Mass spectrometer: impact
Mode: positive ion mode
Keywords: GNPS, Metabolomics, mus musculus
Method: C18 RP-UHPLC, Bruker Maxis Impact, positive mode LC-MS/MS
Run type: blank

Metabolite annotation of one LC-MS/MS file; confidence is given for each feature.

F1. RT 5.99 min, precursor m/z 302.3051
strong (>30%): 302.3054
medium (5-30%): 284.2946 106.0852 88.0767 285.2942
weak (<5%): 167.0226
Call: Likely formula C18H39NO2 ([M+H]+, ion C18H40NO2+).
Possible structures (probability): 0.09 stearic acid, CCCCCCCCCCCCCCCCCC(=O)O as [M+NH4]+ | 0.05 2,2'-(Tetradecylimino)diethanol, CCCCCCCCCCCCCCN(CCO)CCO as [M+H]+ | 0.86 not listed
Assigned peaks: 88.0767 C4H10NO+ | 106.0852 C4H12NO2+ (C14H28 lost) | 284.2946 C18H38NO+ (H2O lost) | 302.3054 C18H40NO2+ precursor

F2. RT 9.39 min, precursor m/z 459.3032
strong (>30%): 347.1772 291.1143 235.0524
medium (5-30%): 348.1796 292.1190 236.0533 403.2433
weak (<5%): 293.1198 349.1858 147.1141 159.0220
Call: Likely formula C28H43O3P ([M+H]+, ion C28H44O3P+).
Possible structures for C28H43O3P [M+H]+ (probability): 0.49 bis(2,4-ditert-butylphenyl) hydrogen phosphite, CC(C)(C)c1ccc(OP(O)Oc2ccc(C(C)(C)C)cc2C(C)(C)C)c(C(C)(C)C)c1 | 0.03 bis(3,5-ditert-butylphenyl) hydrogen phosphite, CC(C)(C)c1cc(OP(O)Oc2cc(C(C)(C)C)cc(C(C)(C)C)c2)cc(C(C)(C)C)c1 | 0.03 bis(3,4-ditert-butylphenyl) hydrogen phosphite, CC(C)(C)c1ccc(OP(O)Oc2ccc(C(C)(C)C)c(C(C)(C)C)c2)cc1C(C)(C)C | 0.45 not listed
Assigned peaks: 291.1143 C16H20O3P+ (C12H24 lost) | 347.1772 C20H28O3P+ (C8H16 lost)

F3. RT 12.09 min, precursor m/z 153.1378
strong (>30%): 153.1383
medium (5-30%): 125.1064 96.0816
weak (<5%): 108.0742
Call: Ion formula C9H17N2+; adduct and structure open. Likely class: Azepanes.
Assigned peaks: 96.0816 C6H10N+ (C3H7N lost) | 125.1064 C7H13N2+ (C2H4 lost) | 153.1383 C9H17N2+ precursor
